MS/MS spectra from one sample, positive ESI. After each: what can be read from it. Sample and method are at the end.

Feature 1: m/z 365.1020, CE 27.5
(365.1017 100) precursor
(321.1118 25) C20H17O4+ (loss of CO2)
(275.0701 18) C18H11O3+ (loss of C3H6O3)
(303.0650 16) C19H11O4+ (loss of C2H6O2)
(247.0751 13) C17H11O2+
(335.0910 12) C20H15O5+ (loss of CH2O)
(291.1014 12) C19H15O3+ (loss of C2H2O3)
(289.0856 8) C19H13O3+ (loss of C2H4O3)
(263.1068 8) C18H15O2+
(248.0827 8) C17H12O2+•
(219.0802 8) C16H11O+
(276.0774 8)
(246.0673 8) C17H10O2+•
(305.0804 7) C19H13O4+ (loss of C2H4O2)
(307.0960 7) C19H15O4+ (loss of C2H2O2)
(260.0828 7) C18H12O2+•
(277.0848 4)
(233.0601 4) C16H9O2+
(291.0653 4) C18H11O4+ (loss of C3H6O2)
(347.0901 4)
(261.0906 3) C18H13O2+
(333.0756 3) C20H13O5+ (loss of CH4O)
(218.0724 3) C16H10O+•
(220.0878 3) C16H12O+•
(232.0882 3) C17H12O+•
(319.0966 3) C20H15O4+ (loss of CH2O2)
(231.0798 3) C17H11O+
(245.0596 3) C17H9O2+
C21H17O6+; most likely C21H16O6 as [M+H]+. No structure assigned.

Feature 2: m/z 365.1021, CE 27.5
(365.1020 100) precursor
(321.1115 28) C20H17O4+ (loss of CO2)
(303.0651 19) C19H11O4+ (loss of C2H6O2)
(275.0699 14) C18H11O3+ (loss of C3H6O3)
(335.0918 14) C20H15O5+ (loss of CH2O)
(291.1013 13) C19H15O3+ (loss of C2H2O3)
(335.0541 11)
(247.0755 10) C17H11O2+
(261.0550 10) C17H9O3+
(347.0546 9)
(276.0775 9) C18H12O3+•
(289.0860 8) C19H13O3+ (loss of C2H4O3)
(246.0676 8) C17H10O2+•
(263.1068 7) C18H15O2+
(233.0598 7) C16H9O2+
(307.0964 7) C19H15O4+ (loss of C2H2O2)
(219.0808 7) C16H11O+
(289.0497 7)
(248.0829 7) C17H12O2+•
(260.0831 7) C18H12O2+•
(307.0598 7) C18H11O5+ (loss of C3H6O)
(263.0708 6) C17H11O3+
(291.0653 5) C18H11O4+ (loss of C3H6O2)
(205.0645 4) C15H9O+
(319.0967 4) C20H15O4+ (loss of CH2O2)
(347.0922 4) C21H15O5+ (loss of H2O)
(232.0884 4) C17H12O+•
(277.0853 4) C18H13O3+ (loss of C3H4O3)
The ion is C21H17O6+.

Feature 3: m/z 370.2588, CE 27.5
(370.2588 100) precursor
(352.2481 35) C20H34NO4+ (loss of H2O)
(272.1851 27) C14H26NO4+ (loss of C6H10O)
(266.1753 22) C15H24NO3+
(81.0706 22) C6H9+
(69.0707 21) C5H9+
(72.0451 18) C3H6NO+
(292.2272 16) C18H30NO2+ (loss of C2H6O3)
(184.1332 16) C10H18NO2+
(67.0550 15) C5H7+
(55.0551 14) C4H7+
(79.0549 14) C6H7+
(211.1330 14) C12H19O3+
(275.2007 14) C18H27O2+ (loss of C2H9NO3)
(74.0608 13) C3H8NO+
(216.1592 12) C11H22NO3+
(105.0704 12) C8H9+
(270.1697 11) C14H24NO4+
(95.0860 11) C7H11+
(93.0704 11) C7H9+
(97.1016 10) C7H13+
(107.0861 10) C8H11+
(91.0549 9) C7H7+
(86.0608 9) C4H8NO+
(132.1020 9) C6H14NO2+
(119.0857 8) C9H11+
(83.0862 8) C6H11+
(88.0763 8) C4H10NO+
The ion is C20H36NO5+.

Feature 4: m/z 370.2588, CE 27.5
(370.2587 100) precursor
(228.1593 69) C12H22NO3+
(81.0706 35) C6H9+
(210.1488 24) C12H20NO2+
(291.1952 22) C18H27O3+ (loss of C2H9NO2)
(246.1700 16) C12H24NO4+
(69.0707 14) C5H9+
(67.0551 13) C5H7+
(79.0550 13) C6H7+
(62.0608 12) C2H8NO+
(93.0704 11) C7H9+
(352.2480 11) C20H34NO4+ (loss of H2O)
(109.1014 11) C8H13+
(107.0860 11) C8H11+
(95.0860 9) C7H11+
(135.1169 9) C10H15+
(72.0451 8) C3H6NO+
(119.0858 8) C9H11+
(55.0551 7) C4H7+
(100.0762 6) C5H10NO+
(211.1691 6) C13H23O2+
(98.0603 6) C5H8NO+
(91.0547 6) C7H7+
(105.0702 6) C8H9+
(112.0764 6) C6H10NO+
(121.1011 6) C9H13+
(59.0500 5) C3H7O+
(244.1900 5) C13H26NO3+
The ion is C20H36NO5+.

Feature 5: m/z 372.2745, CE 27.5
(211.1328 100) C12H19O3+
(86.0606 87) C4H8NO+
(186.1488 86) C10H20NO2+
(72.0451 70) C3H6NO+
(372.2747 63) precursor
(88.0763 58) C4H10NO+
(55.0551 56) C4H7+
(81.0705 39) C6H9+
(67.0551 39) C5H7+
(97.1016 38) C7H13+
(258.1699 38) C13H24NO4+
(79.0549 37) C6H7+
(105.0702 37) C8H9+
(246.1701 32) C12H24NO4+
(81.0341 31) C5H5O+
(125.0962 31) C8H13O+
(293.2106 29) C18H29O3+ (loss of C2H9NO2)
(107.0860 28) C8H11+
(83.0862 28) C6H11+
(193.1222 27) C12H17O2+
(294.2425 26) C18H32NO2+ (loss of C2H6O3)
(189.1122 26) C9H17O4+
(91.0547 25) C7H7+
(58.0659 24) C3H8N+
(95.0860 24) C7H11+
(355.1537 24)
(71.0863 23) C5H11+
(93.0704 22) C7H9+
C20H38NO5+; most likely C20H37NO5 as [M+H]+. No structure assigned.

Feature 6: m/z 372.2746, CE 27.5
(372.2743 100) precursor
(228.1594 50) C12H22NO3+
(293.2107 19) C18H29O3+ (loss of C2H9NO2)
(210.1488 19) C12H20NO2+
(230.1751 15) C12H24NO3+
(81.0706 14) C6H9+
(62.0609 12) C2H8NO+
(55.0551 11) C4H7+
(354.2637 11) C20H36NO4+ (loss of H2O)
(67.0550 10) C5H7+
(83.0862 9) C6H11+
(79.0548 8) C6H7+
(246.1700 8) C12H24NO4+
(95.0497 8) C6H7O+
(326.2687 8) C19H36NO3+ (loss of CH2O2)
(95.0860 7) C7H11+
(69.0707 7) C5H9+
(93.0704 7) C7H9+
(98.0604 7) C5H8NO+
(72.0451 6) C3H6NO+
(100.0761 6) C5H10NO+
(105.0703 6) C8H9+
(244.1914 5) C13H26NO3+
(91.0547 5) C7H7+
(107.0858 5) C8H11+
(170.1540 5) C10H20NO+
(151.0753 5) C9H11O2+
(343.1178 5)
C20H38NO5+; most likely C20H37NO5 as [M+H]+. No structure assigned.

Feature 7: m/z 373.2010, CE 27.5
(151.0753 100) C9H11O2+
(340.1667 13) C21H24O4+•
(177.0910 9) C11H13O2+
(107.0496 7) C7H7O+
(165.0911 7) C10H13O2+
(136.0521 7)
(91.0548 6) C7H7+
(137.0597 4) C8H9O2+
(147.0806 4) C10H11O+
(163.0752 4) C10H11O2+
(355.1901 4) C22H27O4+ (loss of H2O)
(152.0787 4)
(135.0444 3)
(191.1063 3)
(105.0705 3)
(108.0575 3)
(311.1283 3)
(121.0653 3)
(67.0551 2)
(189.0908 2)
(355.1524 2)
(79.0548 2)
(131.0493 2)
(203.1069 2)
(81.0343 2)
(81.0704 2)
(93.0703 2)
(150.0675 2)
The ion is C22H29O5+.

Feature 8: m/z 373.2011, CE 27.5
(151.0752 100) C9H11O2+
(340.1665 13) C21H24O4+•
(177.0909 9) C11H13O2+
(165.0909 8) C10H13O2+
(107.0494 7) C7H7O+
(136.0518 6)
(355.1898 4) C22H27O4+ (loss of H2O)
(147.0803 4)
(152.0785 4)
(163.0752 3)
(137.0597 3)
(91.0547 3)
(108.0573 3)
(191.1064 3)
(135.0440 3)
(203.1065 2)
(121.0649 2)
(131.0491 2)
(189.0908 2)
(217.1221 2)
The ion is C22H29O5+.

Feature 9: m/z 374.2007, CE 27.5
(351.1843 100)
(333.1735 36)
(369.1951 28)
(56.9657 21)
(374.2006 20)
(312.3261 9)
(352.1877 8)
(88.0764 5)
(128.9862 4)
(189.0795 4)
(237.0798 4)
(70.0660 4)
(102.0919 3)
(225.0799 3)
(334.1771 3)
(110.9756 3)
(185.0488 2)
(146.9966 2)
Unknown.

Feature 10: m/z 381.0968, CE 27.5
(303.0649 100) C19H11O4+ (loss of C2H6O3)
(363.0859 21) C21H15O6+ (loss of H2O)
(321.0752 19) C19H13O5+ (loss of C2H4O2)
(261.0547 17) C17H9O3+
(205.0649 15) C15H9O+
(263.0701 15) C17H11O3+
(275.0703 15) C18H11O3+
(227.0339 13) C13H7O4+
(246.0674 13) C17H10O2+•
(233.0597 12) C16H9O2+
(305.0804 12) C19H13O4+ (loss of C2H4O3)
(189.0699 12) C15H9+
(237.0545 12) C15H9O3+
(293.0810 12) C18H13O4+ (loss of C3H4O3)
(304.0697 12)
(135.0440 11) C8H7O2+
(247.0748 10) C17H11O2+
(291.0651 10) C18H11O4+ (loss of C3H6O3)
(235.0751 10) C16H11O2+
(217.0648 10) C16H9O+
(267.0653 10) C16H11O4+
(245.0599 9) C17H9O2+
(333.0756 8) C20H13O5+ (loss of CH4O2)
(209.0597 8) C14H9O2+
(319.0600 7) C19H11O5+ (loss of C2H6O2)
(259.0595 6) C14H11O5+
(273.0549 6)
(290.0564 6)
The ion is C21H17O7+.

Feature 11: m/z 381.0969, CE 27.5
(381.0965 100) precursor
(307.0961 35) C19H15O4+ (loss of C2H2O3)
(337.1067 32) C20H17O5+ (loss of CO2)
(279.1011 28) C18H15O3+
(263.0703 17) C17H11O3+
(137.0233 12) C7H5O3+
(264.0778 12) C17H12O3+•
(323.0913 10) C19H15O5+ (loss of C2H2O2)
(306.0883 8) C19H14O4+•
(249.0905 8) C17H13O2+
(291.0649 8) C18H11O4+ (loss of C3H6O3)
(247.0754 8) C17H11O2+
(275.0702 8) C18H11O3+
(235.0750 7) C16H11O2+
(248.0828 6) C17H12O2+•
(236.0827 5) C16H12O2+•
(305.0802 4)
(320.0677 4) C19H12O5+•
(205.0647 4) C15H9O+
(276.0769 4)
(351.0863 4) C20H15O6+ (loss of CH2O)
(251.1066 4) C17H15O2+
(292.0725 4)
(308.0999 4)
(207.0804 3) C15H11O+
(234.0674 3)
(219.0803 3) C16H11O+
(338.1105 3)
C21H17O7+; most likely C21H16O7 as [M+H]+. No structure assigned. Class: Arylnaphthalene lignans.

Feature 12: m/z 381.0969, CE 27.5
(381.0966 100) precursor
(305.0805 20) C19H13O4+ (loss of C2H4O3)
(333.0754 18) C20H13O5+ (loss of CH4O2)
(277.0858 17) C18H13O3+
(363.0859 13) C21H15O6+ (loss of H2O)
(234.0674 11) C16H10O2+•
(351.0858 9) C20H15O6+ (loss of CH2O)
(337.1068 8) C20H17O5+ (loss of CO2)
(262.0623 6) C17H10O3+•
(291.0652 6) C18H11O4+ (loss of C3H6O3)
(263.0701 6) C17H11O3+
(249.0909 6) C17H13O2+
(319.0601 5) C19H11O5+ (loss of C2H6O2)
(233.0597 5) C16H9O2+
(235.0750 5) C16H11O2+
(279.1016 5) C18H15O3+
(206.0724 4) C15H10O+•
(335.0910 4) C20H15O5+ (loss of CH2O2)
(307.0960 4) C19H15O4+ (loss of C2H2O3)
(205.0650 4) C15H9O+
(322.0826 3)
(248.0831 3) C17H12O2+•
(292.0726 3) C18H12O4+•
(278.0914 3)
(323.0909 3) C19H15O5+ (loss of C2H2O2)
(264.0782 3) C17H12O3+•
(276.0782 3) C18H12O3+•
(219.0803 2) C16H11O+
C21H17O7+; most likely C21H16O7 as [M+H]+. No structure assigned.
Possible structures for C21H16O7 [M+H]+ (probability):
- Diphyllin, COc1cc2c(O)c3c(c(-c4ccc5c(c4)OCO5)c2cc1OC)C(=O)OC3 0.10
- Chinensinaphthol, COc1ccc(-c2c3c(c(O)c4cc5c(cc24)OCO5)COC3=O)cc1OC 0.06
- not listed 0.84

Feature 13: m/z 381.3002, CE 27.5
(349.2739 100) C22H37O3+ (loss of CH4O)
(331.2630 71) C22H35O2+ (loss of CH6O2)
(363.2897 59) C23H39O3+ (loss of H2O)
(179.1431 49) C12H19O+
(81.0705 35) C6H9+
(123.0809 35) C8H11O+
(95.0861 33) C7H11+
(69.0707 27) C5H9+
(55.0551 23) C4H7+
(251.2003 22) C16H27O2+
(107.0860 20) C8H11+
(93.0705 19) C7H9+
(67.0551 19) C5H7+
(133.1013 18) C10H13+
(99.0809 17) C6H11O+
(71.0862 17) C5H11+
(303.2689 16) C21H35O+ (loss of C2H6O3)
(119.0860 14) C9H11+
(83.0863 13) C6H11+
(105.0704 13) C8H9+
(91.0549 12) C7H7+
(79.0549 12) C6H7+
(109.1016 12) C8H13+
(293.2112 12) C18H29O3+ (loss of C5H12O)
(135.0808 11) C9H11O+
(57.0708 11) C4H9+
(121.1015 10) C9H13+
(109.0652 9) C7H9O+
The ion is C23H41O4+.

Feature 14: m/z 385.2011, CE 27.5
(151.0753 100) C9H11O2+
(385.2007 70) precursor
(181.0859 67) C10H13O3+
(370.1773 39) C22H26O5+•
(177.0910 34) C11H13O2+
(166.0625 26) C9H10O3+•
(163.0753 17) C10H11O2+
(165.0911 16) C10H13O2+
(191.1066 12) C12H15O2+
(136.0520 12) C8H8O2+•
(161.0598 11) C10H9O2+
(193.0860 10) C11H13O3+
(189.0909 10) C12H13O2+
(354.1821 10) C22H26O4+•
(107.0495 8) C7H7O+
(147.0805 7) C10H11O+
(207.1015 7) C12H15O3+
(167.0703 7) C9H11O3+
(176.0833 7)
(91.0547 7) C7H7+
(121.0651 7) C8H9O+
(203.1065 7) C13H15O2+
(133.0649 6) C9H9O+
(195.1015 6) C11H15O3+
(353.1745 6) C22H25O4+ (loss of CH4O)
(135.0806 6) C9H11O+
(146.0726 5)
(148.0520 5)
Best ion formula, uncertain: C23H29O5+.

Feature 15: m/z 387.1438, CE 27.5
(137.0597 100) C8H9O2+
(191.0702 47) C11H11O3+
(387.1436 33) precursor
(181.0495 33) C9H9O4+
(151.0391 33) C8H7O3+
(163.0754 14) C10H11O2+
(167.0703 13) C9H11O3+
(131.0492 13) C9H7O+
(357.1327 13) C20H21O6+ (loss of CH2O)
(103.0546 12) C8H7+
(122.0364 8)
(148.0519 7)
(173.0592 4) C11H9O2+
(145.0647 4) C10H9O+
(79.0550 4)
(118.0413 4)
(117.0704 3)
(143.0494 3)
(91.0547 3)
(107.0496 3)
(94.0417 3)
(138.0633 3)
(133.0648 3)
(67.0549 3)
(115.0542 3)
(246.1701 3)
(235.0965 3)
(105.0703 3)
The ion is C21H23O7+.

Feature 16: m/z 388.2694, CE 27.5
(246.1701 100) C12H24NO4+
(228.1595 46) C12H22NO3+
(210.1489 38) C12H20NO2+
(388.2684 23) precursor
(370.2589 23) C20H36NO5+ (loss of H2O)
(81.0706 9) C6H9+
(62.0609 8) C2H8NO+
(151.0754 6) C9H11O2+
(72.0451 6) C3H6NO+
(167.0703 6) C9H11O3+
(181.0495 6) C9H9O4+
(98.0605 6) C5H8NO+
(93.0704 5) C7H9+
(79.0549 5) C6H7+
(137.0596 4) C8H9O2+
(182.1539 4) C11H20NO+
(107.0860 4) C8H11+
(67.0551 4)
(95.0862 4)
(358.1319 4)
(69.0707 4)
(247.1731 4)
(291.1957 4)
(56.0504 4)
(209.0808 4)
(209.1535 3)
(55.0187 3)
(373.1521 3)
C20H38NO6+; most likely C20H37NO6 as [M+H]+. No structure assigned.

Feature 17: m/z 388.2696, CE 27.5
(246.1701 100) C12H24NO4+
(228.1595 45) C12H22NO3+
(210.1489 39) C12H20NO2+
(388.2693 23) precursor
(370.2589 23) C20H36NO5+ (loss of H2O)
(62.0609 8) C2H8NO+
(81.0706 8) C6H9+
(151.0755 7) C9H11O2+
(72.0452 6) C3H6NO+
(167.0705 5) C9H11O3+
(98.0605 5) C5H8NO+
(79.0549 5) C6H7+
(93.0705 5) C7H9+
(182.1542 4) C11H20NO+
(95.0862 4)
(291.1953 4)
(67.0551 4)
(247.1733 4)
(56.0504 3)
(55.0551 3)
(100.0760 3)
(69.0707 3)
(107.0860 3)
(172.1334 2)
(121.1015 2)
(229.1623 2)
(192.1381 2)
(105.0705 2)
C20H38NO6+; most likely C20H37NO6 as [M+H]+. No structure assigned.

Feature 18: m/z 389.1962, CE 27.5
(151.0755 100) C9H11O2+
(167.0704 52) C9H11O3+
(177.0911 30) C11H13O2+
(163.0755 23) C10H11O2+
(107.0496 13) C7H7O+
(131.0493 11) C9H7O+
(103.0547 9) C8H7+
(165.0912 8) C10H13O2+
(146.0727 6)
(339.1591 5) C21H23O4+ (loss of CH6O2)
(91.0548 5) C7H7+
(137.0599 4) C8H9O2+
(123.0444 4)
(79.0549 4)
(108.0576 4)
(136.0521 4)
(152.0787 3)
(121.0651 3)
(371.1851 3)
(135.0805 3)
(105.0703 2)
(124.0521 2)
(135.0442 2)
(189.0909 2)
(145.0650 2)
(356.1615 2)
(117.0702 2)
(133.0649 2)
The ion is C22H29O6+.

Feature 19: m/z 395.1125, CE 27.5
(377.1017 100) C22H17O6+ (loss of H2O)
(395.1135 35) precursor
(362.0782 24) C21H14O6+•
(318.0884 23) C20H14O4+•
(319.0961 20) C20H15O4+ (loss of C2H4O3)
(334.0833 18) C20H14O5+•
(380.0889 14) C21H16O7+•
(306.0876 13)
(263.0706 12) C17H11O3+
(291.0649 11) C18H11O4+
(347.0918 10) C21H15O5+ (loss of CH4O2)
(378.1039 10)
(262.0620 8)
(282.0877 8)
(336.0995 8)
(303.0651 7) C19H11O4+ (loss of C3H8O3)
(289.0859 7) C19H13O3+
(275.0706 6) C18H11O3+
(304.0729 6)
(233.0602 5) C16H9O2+
(247.0754 5) C17H11O2+
(81.0705 5) C6H9+
(365.1020 5) C21H17O6+ (loss of CH2O)
(346.0842 5)
(320.1038 5)
(305.0811 5) C19H13O4+ (loss of C3H6O3)
(276.0783 5)
(291.1012 5) C19H15O3+
The ion is C22H19O7+.

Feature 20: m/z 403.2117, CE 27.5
(151.0753 100) C9H11O2+
(181.0858 63) C10H13O3+
(370.1772 14) C22H26O5+•
(166.0625 11) C9H10O3+•
(177.0910 10) C11H13O2+
(385.2007 9) C23H29O5+ (loss of H2O)
(148.0518 9)
(107.0495 9) C7H7O+
(136.0520 7)
(165.0910 6) C10H13O2+
(91.0548 5) C7H7+
(163.0753 5) C10H11O2+
(191.1066 5) C12H15O2+
(203.1066 4) C13H15O2+
(108.0574 4)
(161.0597 4) C10H9O2+
(137.0598 3)
(354.1821 3)
(152.0786 3)
(189.0909 3)
(167.0703 3)
(193.0858 3)
(176.0831 3)
(207.1014 3)
(135.0441 3)
(121.0651 2)
(147.0804 2)
(182.0895 2)
The ion is C23H31O6+.

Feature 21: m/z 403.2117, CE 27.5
(151.0753 100) C9H11O2+
(181.0858 46) C10H13O3+
(370.1772 12) C22H26O5+•
(177.0910 10) C11H13O2+
(166.0625 9)
(107.0495 8) C7H7O+
(385.2006 8) C23H29O5+ (loss of H2O)
(148.0518 6)
(136.0519 6)
(163.0753 5) C10H11O2+
(165.0911 5) C10H13O2+
(91.0547 5) C7H7+
(191.1066 5) C12H15O2+
(161.0597 4) C10H9O2+
(108.0575 4)
(189.0909 3)
(203.1066 3)
(152.0786 3)
(193.0859 3)
(135.0441 3)
(176.0831 3)
(167.0703 3)
(207.1014 3)
(354.1821 3)
(137.0598 3)
(147.0805 2)
(121.0651 2)
(195.1015 2)
The ion is C23H31O6+.

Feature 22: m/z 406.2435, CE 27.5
(173.1326 100) C13H17+
(107.0860 99) C8H11+
(121.1014 98) C9H13+
(163.1481 88) C12H19+
(191.1431 77) C13H19O+
(133.1012 77) C10H13+
(135.1170 50) C10H15+
(85.0291 48) C4H5O2+
(97.0653 39) C6H9O+
(209.1536 31) C13H21O2+
(69.0707 29) C5H9+
(109.1015 28) C8H13+
(131.0858 26) C10H11+
(95.0861 26) C7H11+
(93.0704 26) C7H9+
(227.1645 21) C13H23O3+
(105.0702 20) C8H9+
(149.1328 19) C11H17+
(55.0551 19) C4H7+
(119.0858 18) C9H11+
(91.0548 17) C7H7+
(123.1171 16) C9H15+
(81.0706 16) C6H9+
(147.1165 15) C11H15+
(69.0342 15) C4H5O+
(158.1092 14) C12H14+•
(97.0290 13) C5H5O2+
(135.0804 13) C9H11O+
C19H36NO8+; most likely C19H32O8 as [M+NH4]+. No structure assigned. Class: Prenol lipids.

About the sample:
Organism listed for the study: Rostellularia procumbens
Acquired on: Q Exactive
Study: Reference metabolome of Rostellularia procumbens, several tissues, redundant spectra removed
